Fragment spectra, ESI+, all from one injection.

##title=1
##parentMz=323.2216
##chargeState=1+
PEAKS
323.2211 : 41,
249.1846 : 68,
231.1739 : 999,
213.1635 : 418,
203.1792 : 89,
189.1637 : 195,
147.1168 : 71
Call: Composition C19H31O4+; not identified further. Retention 9.1 min.
Peak formulas, by exact mass: 147.1168 C11H15+; 189.1637 C14H21+; 203.1792 C15H23+; 213.1635 C16H21+; 231.1739 C16H23O+ (loss of C3H8O3); 249.1846 C16H25O2+ (loss of C3H6O2); 323.2211 C19H31O4+ precursor

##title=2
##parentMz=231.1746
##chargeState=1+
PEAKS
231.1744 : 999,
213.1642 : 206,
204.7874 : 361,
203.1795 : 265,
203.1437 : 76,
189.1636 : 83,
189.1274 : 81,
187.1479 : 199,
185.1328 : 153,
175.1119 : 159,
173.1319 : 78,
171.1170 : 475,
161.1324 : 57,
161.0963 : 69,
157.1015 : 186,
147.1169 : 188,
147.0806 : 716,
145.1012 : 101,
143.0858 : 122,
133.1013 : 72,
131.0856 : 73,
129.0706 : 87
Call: Composition C16H23O+; not identified further. Retention 9.2 min.
Peak formulas, by exact mass: 129.0706 C10H9+; 131.0856 C10H11+; 133.1013 C10H13+ (loss of C6H10O); 143.0858 C11H11+ (loss of C5H12O); 145.1012 C11H13+ (loss of C5H10O); 147.0806 C10H11O+ (loss of C6H12); 147.1169 C11H15+ (loss of C5H8O); 157.1015 C12H13+ (loss of C4H10O); 161.0963 C11H13O+ (loss of C5H10); 161.1324 C12H17+ (loss of C4H6O); 171.1170 C13H15+ (loss of C3H8O); 173.1319 C13H17+ (loss of C3H6O); 175.1119 C12H15O+ (loss of C4H8); 185.1328 C14H17+ (loss of C2H6O); 187.1479 C14H19+ (loss of C2H4O); 189.1274 C13H17O+ (loss of C3H6); 189.1636 C14H21+ (loss of C2H2O); 203.1437 C14H19O+ (loss of C2H4); 203.1795 C15H23+ (loss of CO); 213.1642 C16H21+ (loss of H2O); 231.1744 C16H23O+ precursor

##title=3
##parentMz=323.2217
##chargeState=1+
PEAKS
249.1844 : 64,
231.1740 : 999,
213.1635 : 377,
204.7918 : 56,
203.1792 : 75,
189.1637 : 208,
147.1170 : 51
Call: Composition C19H31O4+; not identified further. Retention 9.2 min.
Peak formulas, by exact mass: 147.1170 C11H15+; 189.1637 C14H21+; 203.1792 C15H23+; 213.1635 C16H21+; 231.1740 C16H23O+ (loss of C3H8O3); 249.1844 C16H25O2+ (loss of C3H6O2)

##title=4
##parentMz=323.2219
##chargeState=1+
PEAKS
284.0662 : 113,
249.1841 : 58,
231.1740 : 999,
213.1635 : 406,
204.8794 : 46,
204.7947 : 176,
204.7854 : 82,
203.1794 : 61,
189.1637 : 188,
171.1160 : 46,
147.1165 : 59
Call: Composition C19H31O4+; not identified further. Retention 9.2 min.
Peak formulas, by exact mass: 147.1165 C11H15+; 171.1160 C13H15+; 189.1637 C14H21+; 203.1794 C15H23+; 213.1635 C16H21+; 231.1740 C16H23O+ (loss of C3H8O3); 249.1841 C16H25O2+ (loss of C3H6O2)

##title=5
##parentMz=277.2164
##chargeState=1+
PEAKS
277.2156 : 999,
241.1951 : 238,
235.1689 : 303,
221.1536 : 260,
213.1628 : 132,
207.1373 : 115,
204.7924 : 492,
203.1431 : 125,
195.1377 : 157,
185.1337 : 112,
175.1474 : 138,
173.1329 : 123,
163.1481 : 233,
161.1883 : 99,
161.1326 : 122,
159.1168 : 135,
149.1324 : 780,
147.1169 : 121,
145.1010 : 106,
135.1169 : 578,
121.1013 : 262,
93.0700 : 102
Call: Composition C18H29O2+; not identified further. Class: Fatty Acyls. Retention 11.8 min.
Peak formulas, by exact mass: 93.0700 C7H9+; 121.1013 C9H13+; 135.1169 C10H15+; 145.1010 C11H13+; 147.1169 C11H15+; 149.1324 C11H17+; 159.1168 C12H15+; 161.1326 C12H17+; 163.1481 C12H19+; 173.1329 C13H17+; 175.1474 C13H19+; 195.1377 C12H19O2+ (loss of C6H10); 203.1431 C14H19O+ (loss of C4H10O); 207.1373 C13H19O2+ (loss of C5H10); 213.1628 C16H21+ (loss of C2H8O2); 221.1536 C14H21O2+ (loss of C4H8); 235.1689 C15H23O2+ (loss of C3H6); 241.1951 C18H25+ (loss of 2 H2O); 277.2156 C18H29O2+ precursor

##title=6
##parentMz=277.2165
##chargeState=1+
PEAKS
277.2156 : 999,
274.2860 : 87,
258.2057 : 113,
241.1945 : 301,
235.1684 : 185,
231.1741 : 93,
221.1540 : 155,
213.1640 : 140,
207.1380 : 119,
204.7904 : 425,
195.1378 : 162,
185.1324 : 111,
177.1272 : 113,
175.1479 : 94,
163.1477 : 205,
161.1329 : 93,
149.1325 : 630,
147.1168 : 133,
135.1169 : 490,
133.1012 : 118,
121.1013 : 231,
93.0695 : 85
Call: Composition C18H29O2+; not identified further. Class: Fatty Acyls. Retention 11.8 min.
Peak formulas, by exact mass: 93.0695 C7H9+; 121.1013 C9H13+; 133.1012 C10H13+; 135.1169 C10H15+; 147.1168 C11H15+; 149.1325 C11H17+; 161.1329 C12H17+; 163.1477 C12H19+; 175.1479 C13H19+; 177.1272 C12H17O+; 195.1378 C12H19O2+ (loss of C6H10); 207.1380 C13H19O2+ (loss of C5H10); 213.1640 C16H21+ (loss of C2H8O2); 221.1540 C14H21O2+ (loss of C4H8); 231.1741 C16H23O+ (loss of C2H6O); 235.1684 C15H23O2+ (loss of C3H6); 241.1945 C18H25+ (loss of 2 H2O); 277.2156 C18H29O2+ precursor

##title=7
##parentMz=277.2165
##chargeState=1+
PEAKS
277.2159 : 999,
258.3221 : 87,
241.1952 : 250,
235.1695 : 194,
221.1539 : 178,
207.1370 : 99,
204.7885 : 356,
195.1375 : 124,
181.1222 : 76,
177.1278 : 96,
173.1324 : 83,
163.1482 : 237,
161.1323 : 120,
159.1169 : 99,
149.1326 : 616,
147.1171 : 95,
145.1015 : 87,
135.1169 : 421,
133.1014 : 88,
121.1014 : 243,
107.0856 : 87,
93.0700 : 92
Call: Composition C18H29O2+; not identified further. Class: Fatty Acyls. Retention 11.9 min.
Peak formulas, by exact mass: 93.0700 C7H9+; 107.0856 C8H11+; 121.1014 C9H13+; 133.1014 C10H13+; 135.1169 C10H15+; 145.1015 C11H13+; 147.1171 C11H15+; 149.1326 C11H17+; 159.1169 C12H15+; 161.1323 C12H17+; 163.1482 C12H19+; 173.1324 C13H17+; 177.1278 C12H17O+; 181.1222 C11H17O2+ (loss of C7H12); 195.1375 C12H19O2+ (loss of C6H10); 207.1370 C13H19O2+ (loss of C5H10); 221.1539 C14H21O2+ (loss of C4H8); 235.1695 C15H23O2+ (loss of C3H6); 241.1952 C18H25+ (loss of 2 H2O); 277.2159 C18H29O2+ precursor

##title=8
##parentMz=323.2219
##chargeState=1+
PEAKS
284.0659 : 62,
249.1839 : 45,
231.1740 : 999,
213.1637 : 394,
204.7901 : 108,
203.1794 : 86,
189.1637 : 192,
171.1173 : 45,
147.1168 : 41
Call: Composition C19H31O4+; not identified further. Retention 12.8 min.
Peak formulas, by exact mass: 147.1168 C11H15+; 171.1173 C13H15+; 189.1637 C14H21+; 203.1794 C15H23+; 213.1637 C16H21+; 231.1740 C16H23O+ (loss of C3H8O3); 249.1839 C16H25O2+ (loss of C3H6O2)

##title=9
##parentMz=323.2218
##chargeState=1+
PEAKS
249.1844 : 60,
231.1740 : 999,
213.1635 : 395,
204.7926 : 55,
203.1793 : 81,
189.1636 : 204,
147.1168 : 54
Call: Composition C19H31O4+; not identified further. Retention 12.9 min.
Peak formulas, by exact mass: 147.1168 C11H15+; 189.1636 C14H21+; 203.1793 C15H23+; 213.1635 C16H21+; 231.1740 C16H23O+ (loss of C3H8O3); 249.1844 C16H25O2+ (loss of C3H6O2)

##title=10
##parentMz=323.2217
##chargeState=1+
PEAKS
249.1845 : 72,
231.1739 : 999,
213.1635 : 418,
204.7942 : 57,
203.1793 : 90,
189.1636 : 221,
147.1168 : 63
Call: Composition C19H31O4+; not identified further. Retention 12.9 min.
Peak formulas, by exact mass: 147.1168 C11H15+; 189.1636 C14H21+; 203.1793 C15H23+; 213.1635 C16H21+; 231.1739 C16H23O+ (loss of C3H8O3); 249.1845 C16H25O2+ (loss of C3H6O2)

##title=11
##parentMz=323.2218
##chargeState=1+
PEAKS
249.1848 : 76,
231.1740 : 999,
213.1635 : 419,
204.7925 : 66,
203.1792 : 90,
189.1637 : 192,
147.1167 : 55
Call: Composition C19H31O4+; not identified further. Retention 13.0 min.
Peak formulas, by exact mass: 147.1167 C11H15+; 189.1637 C14H21+; 203.1792 C15H23+; 213.1635 C16H21+; 231.1740 C16H23O+ (loss of C3H8O3); 249.1848 C16H25O2+ (loss of C3H6O2)

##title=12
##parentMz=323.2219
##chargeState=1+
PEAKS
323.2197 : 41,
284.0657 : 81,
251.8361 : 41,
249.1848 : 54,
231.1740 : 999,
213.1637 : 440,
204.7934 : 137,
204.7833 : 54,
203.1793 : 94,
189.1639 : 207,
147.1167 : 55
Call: Composition C19H31O4+; not identified further. Retention 13.0 min.
Peak formulas, by exact mass: 147.1167 C11H15+; 189.1639 C14H21+; 203.1793 C15H23+; 213.1637 C16H21+; 231.1740 C16H23O+ (loss of C3H8O3); 249.1848 C16H25O2+ (loss of C3H6O2); 323.2197 C19H31O4+ precursor

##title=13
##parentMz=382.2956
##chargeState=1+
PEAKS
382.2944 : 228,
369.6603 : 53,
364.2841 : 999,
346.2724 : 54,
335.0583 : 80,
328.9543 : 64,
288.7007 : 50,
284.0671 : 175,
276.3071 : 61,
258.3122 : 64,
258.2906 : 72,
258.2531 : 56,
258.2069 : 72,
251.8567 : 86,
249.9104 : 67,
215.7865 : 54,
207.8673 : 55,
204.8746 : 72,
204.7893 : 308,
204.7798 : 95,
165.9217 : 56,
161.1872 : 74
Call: Composition C22H40NO4+; not identified further. Retention 14.5 min.
Peak formulas, by exact mass: 258.2069 C14H28NO3+; 364.2841 C22H38NO3+ (loss of H2O); 382.2944 C22H40NO4+ precursor

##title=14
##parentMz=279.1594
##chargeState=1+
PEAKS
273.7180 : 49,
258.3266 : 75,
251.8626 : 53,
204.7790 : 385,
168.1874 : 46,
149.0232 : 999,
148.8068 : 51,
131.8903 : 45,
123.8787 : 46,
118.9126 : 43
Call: Ion C16H23O4+, likely [M+H]+ of C16H22O4; structure open. Class: Benzene and substituted derivatives. Retention 16.1 min.
Candidates for C16H22O4 [M+H]+, with the chance of each: Octyl hydrogen phthalate, CCCCCCCCOC(=O)c1ccccc1C(=O)O 0.12; Diisobutyl phthalate, CC(C)COC(=O)c1ccccc1C(=O)OCC(C)C 0.03; Dibutyl phthalate, CCCCOC(=O)c1ccccc1C(=O)OCCCC 0.03; not listed 0.82
Peak formulas, by exact mass: 149.0232 C8H5O3+

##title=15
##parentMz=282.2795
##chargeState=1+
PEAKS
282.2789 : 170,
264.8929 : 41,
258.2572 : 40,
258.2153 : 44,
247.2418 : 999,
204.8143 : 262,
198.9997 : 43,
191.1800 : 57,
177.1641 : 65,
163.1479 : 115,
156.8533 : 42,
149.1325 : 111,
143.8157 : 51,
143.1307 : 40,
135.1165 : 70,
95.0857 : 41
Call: Composition C18H36NO+; not identified further. Retention 23.4 min.
Peak formulas, by exact mass: 95.0857 C7H11+; 135.1165 C10H15+; 149.1325 C11H17+; 247.2418 C18H31+ (loss of H2O + NH3); 282.2789 C18H36NO+ precursor

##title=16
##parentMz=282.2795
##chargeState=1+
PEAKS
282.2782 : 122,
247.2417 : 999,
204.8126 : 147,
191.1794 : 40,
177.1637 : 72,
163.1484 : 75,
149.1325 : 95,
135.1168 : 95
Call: Composition C18H36NO+; not identified further. Retention 23.4 min.
Peak formulas, by exact mass: 135.1168 C10H15+; 149.1325 C11H17+; 247.2417 C18H31+ (loss of H2O + NH3); 282.2782 C18H36NO+ precursor

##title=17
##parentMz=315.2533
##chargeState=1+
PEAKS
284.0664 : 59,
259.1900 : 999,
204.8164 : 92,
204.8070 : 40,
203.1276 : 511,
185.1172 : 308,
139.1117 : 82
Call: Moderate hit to Dibutyl sebacate, CCCCOC(=O)CCCCCCCCC(=O)OCCCC; C18H34O4 as [M+H]+. The formula is firmer than the structure. Compound class: Fatty Acyls. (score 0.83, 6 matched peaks). Retention 23.4 min.
Peak formulas, by exact mass: 139.1117 C9H15O+; 185.1172 C10H17O3+; 203.1276 C10H19O4+; 259.1900 C14H27O4+ (loss of C4H8)

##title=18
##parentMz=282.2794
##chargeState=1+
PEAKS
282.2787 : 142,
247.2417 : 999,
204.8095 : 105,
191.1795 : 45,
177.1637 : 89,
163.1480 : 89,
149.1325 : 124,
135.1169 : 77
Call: Composition C18H36NO+; not identified further. Class: Fatty Acyls. Retention 23.4 min.
Peak formulas, by exact mass: 135.1169 C10H15+; 149.1325 C11H17+; 247.2417 C18H31+ (loss of H2O + NH3); 282.2787 C18H36NO+ precursor

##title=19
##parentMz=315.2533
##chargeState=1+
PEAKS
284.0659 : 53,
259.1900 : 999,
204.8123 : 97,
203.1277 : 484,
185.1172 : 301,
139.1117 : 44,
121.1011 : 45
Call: [M+H]+ of C18H34O4. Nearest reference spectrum Dibutyl sebacate, C(C)CCOC(=O)CCCCCCCCC(=O)OCCCC; the fit is partial, so an isomer is as likely. (Lipids and lipid-like molecules / Fatty Acyls). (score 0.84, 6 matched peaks). Retention 23.5 min.
Peak formulas, by exact mass: 121.1011 C9H13+; 139.1117 C9H15O+; 185.1172 C10H17O3+; 203.1277 C10H19O4+; 259.1900 C14H27O4+ (loss of C4H8)

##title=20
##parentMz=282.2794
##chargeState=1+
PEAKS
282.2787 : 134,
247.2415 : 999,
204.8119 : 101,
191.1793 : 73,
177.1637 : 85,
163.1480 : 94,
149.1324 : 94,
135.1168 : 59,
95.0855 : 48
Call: Composition C18H36NO+; not identified further. Class: Fatty Acyls. Retention 23.5 min.
Peak formulas, by exact mass: 95.0855 C7H11+; 135.1168 C10H15+; 149.1324 C11H17+; 247.2415 C18H31+ (loss of H2O + NH3); 282.2787 C18H36NO+ precursor

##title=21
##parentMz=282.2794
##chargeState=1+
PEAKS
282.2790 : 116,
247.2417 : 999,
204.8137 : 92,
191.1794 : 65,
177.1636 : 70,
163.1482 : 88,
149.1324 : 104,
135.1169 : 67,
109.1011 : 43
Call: Composition C18H36NO+; not identified further. Class: Fatty Acyls. Retention 23.5 min.
Peak formulas, by exact mass: 109.1011 C8H13+; 135.1169 C10H15+; 149.1324 C11H17+; 247.2417 C18H31+ (loss of H2O + NH3); 282.2790 C18H36NO+ precursor

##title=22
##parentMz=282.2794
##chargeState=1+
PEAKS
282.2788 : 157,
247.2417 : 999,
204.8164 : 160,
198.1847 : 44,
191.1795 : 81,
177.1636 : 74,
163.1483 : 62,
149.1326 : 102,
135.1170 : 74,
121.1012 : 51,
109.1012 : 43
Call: Composition C18H36NO+; not identified further. Retention 23.6 min.
Peak formulas, by exact mass: 109.1012 C8H13+; 121.1012 C9H13+; 135.1170 C10H15+; 149.1326 C11H17+; 198.1847 C12H24NO+ (loss of C6H12); 247.2417 C18H31+ (loss of H2O + NH3); 282.2788 C18H36NO+ precursor

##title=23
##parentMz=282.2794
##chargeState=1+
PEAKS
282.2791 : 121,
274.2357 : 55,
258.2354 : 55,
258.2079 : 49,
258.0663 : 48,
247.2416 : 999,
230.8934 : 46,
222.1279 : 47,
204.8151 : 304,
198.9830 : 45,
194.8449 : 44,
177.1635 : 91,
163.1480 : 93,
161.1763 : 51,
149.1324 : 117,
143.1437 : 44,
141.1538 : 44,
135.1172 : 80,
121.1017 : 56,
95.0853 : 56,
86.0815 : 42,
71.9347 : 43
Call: Composition C18H36NO+; not identified further. Retention 23.6 min.
Peak formulas, by exact mass: 95.0853 C7H11+; 121.1017 C9H13+; 135.1172 C10H15+; 143.1437 C9H19O+; 149.1324 C11H17+; 247.2416 C18H31+ (loss of H2O + NH3); 282.2791 C18H36NO+ precursor

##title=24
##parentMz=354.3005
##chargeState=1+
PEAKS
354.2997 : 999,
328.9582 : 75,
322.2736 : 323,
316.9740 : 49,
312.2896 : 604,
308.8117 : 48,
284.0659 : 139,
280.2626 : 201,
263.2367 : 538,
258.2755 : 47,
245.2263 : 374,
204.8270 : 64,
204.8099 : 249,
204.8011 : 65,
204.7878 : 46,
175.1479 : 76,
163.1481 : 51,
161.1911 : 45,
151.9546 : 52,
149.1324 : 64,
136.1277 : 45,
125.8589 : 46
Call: Ion C21H40NO3+, likely [M+H]+ of C21H39NO3; structure open. Class: Fatty Acyls. Retention 25.7 min.
Peak formulas, by exact mass: 149.1324 C11H17+; 163.1481 C12H19+; 175.1479 C13H19+; 245.2263 C18H29+; 263.2367 C18H31O+ (loss of C3H9NO2); 280.2626 C18H34NO+ (loss of C3H6O2); 312.2896 C19H38NO2+ (loss of C2H2O); 322.2736 C20H36NO2+ (loss of CH4O); 354.2997 C21H40NO3+ precursor

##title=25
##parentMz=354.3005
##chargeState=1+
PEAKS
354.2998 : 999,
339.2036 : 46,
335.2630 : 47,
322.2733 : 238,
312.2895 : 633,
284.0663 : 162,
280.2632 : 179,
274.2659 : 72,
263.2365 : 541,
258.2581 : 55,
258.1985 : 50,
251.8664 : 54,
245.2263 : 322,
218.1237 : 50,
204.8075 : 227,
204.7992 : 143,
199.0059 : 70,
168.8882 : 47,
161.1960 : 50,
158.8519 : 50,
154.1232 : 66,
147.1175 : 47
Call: Ion C21H40NO3+, likely [M+H]+ of C21H39NO3; structure open. Class: Fatty Acyls. Retention 25.8 min.
Peak formulas, by exact mass: 147.1175 C11H15+; 154.1232 C9H16NO+; 245.2263 C18H29+; 263.2365 C18H31O+ (loss of C3H9NO2); 274.2659 C20H34+•; 280.2632 C18H34NO+ (loss of C3H6O2); 312.2895 C19H38NO2+ (loss of C2H2O); 322.2733 C20H36NO2+ (loss of CH4O); 354.2998 C21H40NO3+ precursor

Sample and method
Listed for the study as a whole: microalgae, Cladophora, Ascophyllum nodosum, Saccorhiza polyschides
Instrument: LTQ Orbitrap
Preparation in this study: Cultures with HP-20 resin, cells and resin extracted with ethyl acetate, dissolved in methanol at 1 mg/mL; ACE C18 column, water/acetonitrile with 0.1% formic acid gradient, LTQ Orbitrap, positive ESI, data-dependent MS/MS.
Study design: Comparative untargeted metabolomics of ethyl acetate extracts from seven seaweeds and many microalgal strains from a culture collection, to explore chemical diversity across algal groups. A second analysis compares strains within genera, including four Dunaliella tertiolecta strains from different environments.
Material: microalgal culture extract
Extract: ethyl acetate
Strain: CCAP 7-2B
Data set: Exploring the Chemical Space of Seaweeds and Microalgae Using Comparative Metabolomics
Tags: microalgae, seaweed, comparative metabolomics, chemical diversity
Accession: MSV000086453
